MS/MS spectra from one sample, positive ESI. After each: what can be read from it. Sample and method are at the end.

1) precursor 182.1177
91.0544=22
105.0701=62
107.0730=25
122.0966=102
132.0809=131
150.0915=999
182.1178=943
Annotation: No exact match. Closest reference: 5-acetyl-2,6-dimethyl-2,3-dihydro-1H-pyridin-4-one, CC(=O)C1=C(C)NC(C)CC1=O ([M+H]+ 168.1019), shifted by +14.0157 (+CH2). So [M+H]+ of C10H15NO2. Likely change: one more CH2 (methylated form or homolog). The formula is firmer than the structure. RT 5.8 min.
Annotated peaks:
- 182.1178 = C10H16NO2+ (precursor)
- 150.0915 = C9H12NO+ (CH4O lost)
- 132.0809 = C9H10N+ (CH6O2 lost)
- 122.0966 = C8H12N+ (C2H4O2 lost)
- 105.0701 = C8H9+ (C2H7NO2 lost)
- 91.0544 = C7H7+ (C3H9NO2 lost)

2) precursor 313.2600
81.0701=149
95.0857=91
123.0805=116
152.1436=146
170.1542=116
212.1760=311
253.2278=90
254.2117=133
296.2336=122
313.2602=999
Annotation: Ion C16H33N4O2+, likely [M+H]+ of C16H32N4O2; structure open. Estimated probability 0.93. RT 5.9 min.
Annotated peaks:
- 313.2602 = C16H33N4O2+ (precursor)
- 296.2336 = C16H30N3O2+ (NH3 lost)
- 254.2117 = C15H28NO2+ (CH5N3 lost)
- 253.2278 = C15H29N2O+ (CH4N2O lost)
- 212.1760 = C11H22N3O+ (C5H11NO lost)
- 170.1542 = C10H20NO+ (C6H13N3O lost)
- 152.1436 = C10H18N+ (C6H15N3O2 lost)
- 123.0805 = C8H11O+ (C8H22N4O lost)
- 95.0857 = C7H11+
- 81.0701 = C6H9+

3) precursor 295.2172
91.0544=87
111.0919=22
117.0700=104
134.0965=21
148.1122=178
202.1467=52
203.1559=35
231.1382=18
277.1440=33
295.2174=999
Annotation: Ion formula C20H27N2+; adduct and structure open. Estimated probability 0.99. RT 6.3 min.
Annotated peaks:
- 295.2174 = C20H27N2+ (precursor)
- 202.1467 = C13H18N2+•
- 148.1122 = C10H14N+ (C10H13N lost)
- 134.0965 = C9H12N+ (C11H15N lost)
- 117.0700 = C9H9+ (C11H18N2 lost)
- 111.0919 = C6H11N2+ (C14H16 lost)
- 91.0544 = C7H7+

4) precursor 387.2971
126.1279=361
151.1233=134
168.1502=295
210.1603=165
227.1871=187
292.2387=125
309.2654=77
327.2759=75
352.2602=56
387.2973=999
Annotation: Formula only (level 4): C19H38N4O4, [M+H]+. RT 6.4 min.
Annotated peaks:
- 387.2973 = C19H39N4O4+ (precursor)
- 352.2602 = C19H34N3O3+ (H2O + NH3 lost)
- 327.2759 = C17H35N4O2+ (C2H4O2 lost)
- 309.2654 = C17H33N4O+ (C2H6O3 lost)
- 292.2387 = C17H30N3O+ (C2H9NO3 lost)
- 227.1871 = C11H23N4O+ (C8H16O3 lost)
- 210.1603 = C11H20N3O+ (C8H19NO3 lost)
- 168.1502 = C9H18N3+
- 151.1233 = C9H15N2+
- 126.1279 = C8H16N+

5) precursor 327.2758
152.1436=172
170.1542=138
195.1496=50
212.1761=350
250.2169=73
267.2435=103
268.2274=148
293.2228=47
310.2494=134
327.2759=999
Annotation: Ion C17H35N4O2+, likely [M+H]+ of C17H34N4O2; structure open. Estimated probability 0.98. RT 6.7 min.
Annotated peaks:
- 327.2759 = C17H35N4O2+ (precursor)
- 310.2494 = C17H32N3O2+ (NH3 lost)
- 268.2274 = C16H30NO2+ (CH5N3 lost)
- 267.2435 = C16H31N2O+ (CH4N2O lost)
- 250.2169 = C16H28NO+ (CH7N3O lost)
- 212.1761 = C11H22N3O+ (C6H13NO lost)
- 195.1496 = C11H19N2O+ (C6H16N2O lost)
- 170.1542 = C10H20NO+ (C7H15N3O lost)
- 152.1436 = C10H18N+ (C7H17N3O2 lost)

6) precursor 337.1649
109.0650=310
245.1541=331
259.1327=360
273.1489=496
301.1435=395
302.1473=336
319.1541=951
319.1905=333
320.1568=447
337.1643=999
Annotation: Ion C18H25O6+, likely [M+H]+ of C18H24O6; structure open. Estimated probability 0.95. RT 6.8 min.
Annotated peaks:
- 337.1643 = C18H25O6+ (precursor)
- 319.1541 = C18H23O5+ (H2O lost)
- 301.1435 = C18H21O4+ (2 H2O lost)
- 273.1489 = C17H21O3+ (CH2O2 + H2O lost)
- 259.1327 = C16H19O3+ (C2H6O3 lost)
- 245.1541 = C16H21O2+ (C2H4O4 lost)
- 109.0650 = C7H9O+

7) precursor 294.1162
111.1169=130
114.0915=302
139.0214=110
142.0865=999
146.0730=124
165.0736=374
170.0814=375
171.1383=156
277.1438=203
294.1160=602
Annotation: Ion C15H20NO3S+, likely [M+H]+ of C15H19NO3S; structure open. Estimated probability 0.97. RT 7.1 min.
Annotated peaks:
- 294.1160 = C15H20NO3S+ (precursor)
- 170.0814 = C8H12NO3+ (C7H8S lost)
- 165.0736 = C10H13S+ (C5H7NO3 lost)
- 146.0730 = C10H10O+•
- 142.0865 = C7H12NO2+ (C8H8OS lost)
- 139.0214 = C7H7OS+ (C8H13NO2 lost)
- 114.0915 = C6H12NO+ (C9H8O2S lost)
- 111.1169 = C8H15+ (C7H5NO3S lost)

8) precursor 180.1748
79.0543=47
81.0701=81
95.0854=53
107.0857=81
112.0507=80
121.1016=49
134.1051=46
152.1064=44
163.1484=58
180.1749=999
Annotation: Ion formula C12H22N+; adduct and structure open. Estimated probability 1.00. RT 7.2 min.
Annotated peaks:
- 180.1749 = C12H22N+ (precursor)
- 163.1484 = C12H19+ (NH3 lost)
- 121.1016 = C9H13+ (C3H9N lost)
- 107.0857 = C8H11+ (C4H11N lost)
- 95.0854 = C7H11+ (C5H11N lost)
- 81.0701 = C6H9+ (C6H13N lost)
- 79.0543 = C6H7+ (C6H15N lost)
Structure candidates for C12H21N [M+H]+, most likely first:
- rimantadine, CC(N)C12CC3CC(CC(C3)C1)C2 (0.06)
- Memantine, CC12CC3CC(C)(C1)CC(N)(C3)C2 (0.05)
- 1-(3,7-dimethyl-1-tricyclo[3.3.0.03,7]octanyl)ethanamine, CC(N)C12CC3(C)CC1CC3(C)C2 (0.04)
- something else (0.85)

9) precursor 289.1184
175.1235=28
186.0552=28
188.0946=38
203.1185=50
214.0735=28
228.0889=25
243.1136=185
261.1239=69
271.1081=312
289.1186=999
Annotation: Ion C15H17N2O4+, likely [M+H]+ of C15H16N2O4; structure open. Estimated probability 0.98. RT 7.5 min.
Annotated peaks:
- 289.1186 = C15H17N2O4+ (precursor)
- 271.1081 = C15H15N2O3+ (H2O lost)
- 261.1239 = C14H17N2O3+ (CO lost)
- 243.1136 = C14H15N2O2+ (CH2O2 lost)
- 203.1185 = C12H15N2O+ (C3H2O3 lost)
- 188.0946 = C11H12N2O+•
- 186.0552 = C11H8NO2+ (C4H9NO2 lost)
- 175.1235 = C11H15N2+ (C4H2O4 lost)

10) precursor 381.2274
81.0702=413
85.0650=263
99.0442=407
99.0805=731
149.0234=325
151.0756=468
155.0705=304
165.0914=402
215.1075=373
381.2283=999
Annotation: Ion formula probably C21H33O6+. Estimated probability 0.86. RT 7.9 min.
Annotated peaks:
- 381.2283 = C21H33O6+ (precursor)
- 165.0914 = C10H13O2+
- 155.0705 = C8H11O3+
- 151.0756 = C9H11O2+
- 149.0234 = C8H5O3+
- 99.0805 = C6H11O+
- 99.0442 = C5H7O2+
- 85.0650 = C5H9O+
- 81.0702 = C6H9+

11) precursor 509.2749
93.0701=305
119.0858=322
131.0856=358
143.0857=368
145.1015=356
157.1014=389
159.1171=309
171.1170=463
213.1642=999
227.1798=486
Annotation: Ion formula C27H41O9+; adduct and structure open. Estimated probability 0.97. RT 8.0 min.
Annotated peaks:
- 227.1798 = C17H23+
- 213.1642 = C16H21+
- 171.1170 = C13H15+
- 159.1171 = C12H15+
- 157.1014 = C12H13+
- 145.1015 = C11H13+
- 143.0857 = C11H11+
- 131.0856 = C10H11+
- 119.0858 = C9H11+
- 93.0701 = C7H9+

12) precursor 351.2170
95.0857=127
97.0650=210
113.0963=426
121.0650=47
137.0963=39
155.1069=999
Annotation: Ion formula C20H31O5+; adduct and structure open. Estimated probability 0.99. RT 8.4 min.
Annotated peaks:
- 155.1069 = C9H15O2+ (C11H16O3 lost)
- 121.0650 = C8H9O+
- 113.0963 = C7H13O+
- 97.0650 = C6H9O+
- 95.0857 = C7H11+

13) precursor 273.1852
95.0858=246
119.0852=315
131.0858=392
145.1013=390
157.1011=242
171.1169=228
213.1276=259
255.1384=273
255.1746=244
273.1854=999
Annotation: Ion formula C18H25O2+; adduct and structure open. Estimated probability 1.00. RT 8.6 min.
Annotated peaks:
- 273.1854 = C18H25O2+ (precursor)
- 255.1746 = C18H23O+ (H2O lost)
- 213.1276 = C15H17O+ (C3H8O lost)
- 171.1169 = C13H15+ (C5H10O2 lost)
- 157.1011 = C12H13+ (C6H12O2 lost)
- 145.1013 = C11H13+ (C7H12O2 lost)
- 131.0858 = C10H11+ (C8H14O2 lost)
- 119.0852 = C9H11+ (C9H14O2 lost)
- 95.0858 = C7H11+ (C11H14O2 lost)

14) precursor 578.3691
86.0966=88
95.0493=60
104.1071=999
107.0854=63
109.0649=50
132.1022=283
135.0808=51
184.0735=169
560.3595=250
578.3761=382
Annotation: Ion formula probably C32H52NO8+. Estimated probability 0.52. RT 8.8 min.
Annotated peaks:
- 578.3761 = C32H52NO8+ (precursor)
- 560.3595 = C32H50NO7+ (H2O lost)
- 184.0735 = C9H12O4+•
- 135.0808 = C9H11O+
- 132.1022 = C6H14NO2+
- 109.0649 = C7H9O+
- 107.0854 = C8H11+
- 104.1071 = C5H14NO+
- 95.0493 = C6H7O+
- 86.0966 = C5H12N+

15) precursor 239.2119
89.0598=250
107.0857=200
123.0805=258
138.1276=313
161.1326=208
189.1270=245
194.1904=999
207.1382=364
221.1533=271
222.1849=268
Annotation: Ion formula C14H27N2O+; adduct and structure open. Estimated probability 0.99. RT 8.9 min.
Annotated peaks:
- 222.1849 = C14H24NO+ (NH3 lost)
- 194.1904 = C13H24N+ (CH3NO lost)
- 161.1326 = C12H17+ (C2H10N2O lost)
- 138.1276 = C9H16N+ (C5H11NO lost)
- 123.0805 = C8H11O+ (C6H16N2 lost)
- 107.0857 = C8H11+ (C6H16N2O lost)

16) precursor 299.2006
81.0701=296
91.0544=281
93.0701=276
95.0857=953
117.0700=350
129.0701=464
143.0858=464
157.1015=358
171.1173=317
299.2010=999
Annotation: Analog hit: FA 20:5;O | [M+H-H2O]+ | delta -2.0157 | -H2. That gives C20H27O2+. The scaffold is a hypothesis. RT 9.0 min.
Annotated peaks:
- 299.2010 = C20H27O2+ (precursor)
- 171.1173 = C13H15+ (C7H12O2 lost)
- 157.1015 = C12H13+ (C8H14O2 lost)
- 143.0858 = C11H11+ (C9H16O2 lost)
- 129.0701 = C10H9+ (C10H18O2 lost)
- 117.0700 = C9H9+ (C11H18O2 lost)
- 95.0857 = C7H11+
- 93.0701 = C7H9+
- 91.0544 = C7H7+
- 81.0701 = C6H9+

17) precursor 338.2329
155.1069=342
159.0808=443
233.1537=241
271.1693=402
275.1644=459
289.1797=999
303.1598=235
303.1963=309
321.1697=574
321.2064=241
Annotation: Ion C19H32NO4+, likely [M+NH4]+ of C19H28O4; structure open. Estimated probability 0.99. RT 9.0 min.
Annotated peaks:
- 321.2064 = C19H29O4+ (NH3 lost)
- 303.1963 = C19H27O3+ (H2O + NH3 lost)
- 289.1797 = C18H25O3+ (CH7NO lost)
- 275.1644 = C17H23O3+ (C2H9NO lost)
- 271.1693 = C18H23O2+ (CH9NO2 lost)
- 233.1537 = C15H21O2+ (C4H11NO2 lost)
- 159.0808 = C11H11O+ (C8H21NO3 lost)
- 155.1069 = C9H15O2+ (C10H17NO2 lost)

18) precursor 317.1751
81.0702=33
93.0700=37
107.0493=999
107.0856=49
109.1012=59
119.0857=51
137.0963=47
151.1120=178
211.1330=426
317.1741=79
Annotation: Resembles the [M+H]+ spectrum of 1-(2,6-dimethoxyphenyl)-3-(4-hydroxyphenyl)propan-1-one (COc1cccc(OC)c1C(=O)CCc1ccc(O)cc1, m/z 287.1278); the precursor differs by +C2H6. That gives C19H24O4 ([M+H]+). The link is tentative. RT 9.3 min.
Annotated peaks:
- 317.1741 = C19H25O4+ (precursor)
- 211.1330 = C12H19O3+ (C7H6O lost)
- 151.1120 = C10H15O+ (C9H10O3 lost)
- 137.0963 = C9H13O+ (C10H12O3 lost)
- 109.1012 = C8H13+
- 107.0856 = C8H11+
- 107.0493 = C7H7O+

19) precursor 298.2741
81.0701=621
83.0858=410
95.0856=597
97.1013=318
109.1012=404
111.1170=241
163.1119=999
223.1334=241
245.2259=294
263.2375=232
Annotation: Ion formula C18H36NO2+; adduct and structure open. Estimated probability 1.00. RT 9.4 min.
Annotated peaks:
- 263.2375 = C18H31O+ (H2O + NH3 lost)
- 245.2259 = C18H29+ (2 H2O + NH3 lost)
- 163.1119 = C11H15O+ (C7H21NO lost)
- 111.1170 = C8H15+ (C10H21NO2 lost)
- 109.1012 = C8H13+ (C10H23NO2 lost)
- 97.1013 = C7H13+
- 95.0856 = C7H11+
- 83.0858 = C6H11+
- 81.0701 = C6H9+

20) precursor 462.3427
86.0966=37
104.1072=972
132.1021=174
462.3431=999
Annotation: Ion formula C24H48NO7+; adduct and structure open. Estimated probability 0.90. RT 9.5 min.
Annotated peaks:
- 462.3431 = C24H48NO7+ (precursor)
- 132.1021 = C6H14NO2+
- 104.1072 = C5H14NO+

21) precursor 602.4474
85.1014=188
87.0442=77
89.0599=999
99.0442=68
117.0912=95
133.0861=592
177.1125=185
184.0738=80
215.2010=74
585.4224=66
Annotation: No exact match. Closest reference: Polidocanol, CCCCCCCCCCCCOCCOCCOCCOCCOCCOCCOCCOCCOCCO ([M+NH4]+ 600.4681), shifted by +1.9793 (+O -CH2). Ion C29H64NO11+, neutral C29H60O11. The link is tentative. RT 9.9 min.
Annotated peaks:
- 585.4224 = C29H61O11+ (NH3 lost)
- 215.2010 = C13H27O2+
- 177.1125 = C8H17O4+
- 133.0861 = C6H13O3+
- 117.0912 = C6H13O2+
- 89.0599 = C4H9O2+
- 87.0442 = C4H7O2+
- 85.1014 = C6H13+

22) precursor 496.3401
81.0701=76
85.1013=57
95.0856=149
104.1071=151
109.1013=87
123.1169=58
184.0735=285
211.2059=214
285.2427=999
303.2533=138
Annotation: Ion formula C24H51NO7P+; adduct and structure open. Class: Glycerophospholipids. Estimated probability 0.99. RT 10.0 min.
Annotated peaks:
- 303.2533 = C17H35O4+ (C7H16NO3P lost)
- 285.2427 = C17H33O3+
- 211.2059 = C14H27O+
- 184.0735 = C5H15NO4P+
- 123.1169 = C9H15+
- 109.1013 = C8H13+
- 104.1071 = C5H14NO+
- 95.0856 = C7H11+
- 85.1013 = C6H13+
- 81.0701 = C6H9+

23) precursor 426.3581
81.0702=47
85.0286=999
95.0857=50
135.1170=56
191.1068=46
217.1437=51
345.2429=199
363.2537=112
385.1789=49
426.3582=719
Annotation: Level 3: CAR 18:1 | C25H47NO4 | [M+H]+. The chain is known only by its carbons and double bonds. RT 10.1 min.
Annotated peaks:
- 426.3582 = C25H48NO4+ (precursor)
- 217.1437 = C11H21O4+
- 191.1068 = C12H15O2+
- 135.1170 = C10H15+
- 95.0857 = C7H11+
- 85.0286 = C4H5O2+
- 81.0702 = C6H9+

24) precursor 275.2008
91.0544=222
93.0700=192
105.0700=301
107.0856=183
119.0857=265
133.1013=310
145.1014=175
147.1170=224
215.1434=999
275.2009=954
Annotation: Ion formula C18H27O2+; adduct and structure open. Estimated probability 1.00. RT 10.1 min.
Annotated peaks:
- 275.2009 = C18H27O2+ (precursor)
- 215.1434 = C15H19O+ (C3H8O lost)
- 147.1170 = C11H15+ (C7H12O2 lost)
- 145.1014 = C11H13+ (C7H14O2 lost)
- 133.1013 = C10H13+ (C8H14O2 lost)
- 119.0857 = C9H11+ (C9H16O2 lost)
- 107.0856 = C8H11+ (C10H16O2 lost)
- 105.0700 = C8H9+ (C10H18O2 lost)
- 93.0700 = C7H9+ (C11H18O2 lost)
- 91.0544 = C7H7+ (C11H20O2 lost)

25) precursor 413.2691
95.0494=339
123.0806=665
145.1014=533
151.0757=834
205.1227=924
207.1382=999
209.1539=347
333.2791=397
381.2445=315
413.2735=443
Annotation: Ion formula C26H37O4+; adduct and structure open. Estimated probability 0.98. RT 10.1 min.
Annotated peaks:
- 413.2735 = C26H37O4+ (precursor)
- 209.1539 = C13H21O2+
- 207.1382 = C13H19O2+
- 205.1227 = C13H17O2+
- 151.0757 = C9H11O2+
- 145.1014 = C11H13+
- 123.0806 = C8H11O+
- 95.0494 = C6H7O+

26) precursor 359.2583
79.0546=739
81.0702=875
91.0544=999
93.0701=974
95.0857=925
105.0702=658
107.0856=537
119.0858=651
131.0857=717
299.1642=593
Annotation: Ion formula C23H35O3+; adduct and structure open. Estimated probability 1.00. RT 10.2 min.
Annotated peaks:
- 131.0857 = C10H11+
- 119.0858 = C9H11+
- 107.0856 = C8H11+
- 105.0702 = C8H9+
- 95.0857 = C7H11+
- 93.0701 = C7H9+
- 91.0544 = C7H7+
- 81.0702 = C6H9+
- 79.0546 = C6H7+

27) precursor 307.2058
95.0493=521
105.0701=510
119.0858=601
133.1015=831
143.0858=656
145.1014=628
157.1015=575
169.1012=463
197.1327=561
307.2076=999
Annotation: Ion formula probably C22H27O+. Estimated probability 0.81. RT 10.4 min.
Annotated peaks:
- 307.2076 = C22H27O+ (precursor)
- 197.1327 = C15H17+ (C7H10O lost)
- 169.1012 = C13H13+ (C9H14O lost)
- 157.1015 = C12H13+ (C10H14O lost)
- 145.1014 = C11H13+ (C11H14O lost)
- 143.0858 = C11H11+ (C11H16O lost)
- 133.1015 = C10H13+ (C12H14O lost)
- 119.0858 = C9H11+ (C13H16O lost)
- 105.0701 = C8H9+
- 95.0493 = C6H7O+

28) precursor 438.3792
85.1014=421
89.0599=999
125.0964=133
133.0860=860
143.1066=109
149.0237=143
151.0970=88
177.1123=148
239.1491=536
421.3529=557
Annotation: Ion C23H52NO6+, likely [M+NH4]+ of C23H48O6; structure open. Class: Organooxygen compounds. Estimated probability 0.98. RT 10.7 min.
Annotated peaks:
- 421.3529 = C23H49O6+ (NH3 lost)
- 239.1491 = C10H23O6+ (C13H29N lost)
- 151.0970 = C6H15O4+
- 143.1066 = C8H15O2+
- 125.0964 = C8H13O+
- 85.1014 = C6H13+
Structure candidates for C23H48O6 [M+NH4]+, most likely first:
- 2-[2-[2-[2-(2-tridecoxyethoxy)ethoxy]ethoxy]ethoxy]ethanol, CCCCCCCCCCCCCOCCOCCOCCOCCOCCO (0.30)
- something else (0.70)

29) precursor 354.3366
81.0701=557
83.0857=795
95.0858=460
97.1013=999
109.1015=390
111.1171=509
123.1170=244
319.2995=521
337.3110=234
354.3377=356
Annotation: Ion formula C22H44NO2+; adduct and structure open. Estimated probability 0.96. RT 11.0 min.
Annotated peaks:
- 354.3377 = C22H44NO2+ (precursor)
- 337.3110 = C22H41O2+ (NH3 lost)
- 319.2995 = C22H39O+ (H2O + NH3 lost)
- 123.1170 = C9H15+
- 111.1171 = C8H15+
- 109.1015 = C8H13+
- 97.1013 = C7H13+
- 95.0858 = C7H11+
- 83.0857 = C6H11+
- 81.0701 = C6H9+

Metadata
Source given for the study: Ocean Environmental Samples
MS platform: Q Exactive
Method: Q Exactive
Title: 220420 EcoHABMBARI0421 EnvMetabOrbi
Repository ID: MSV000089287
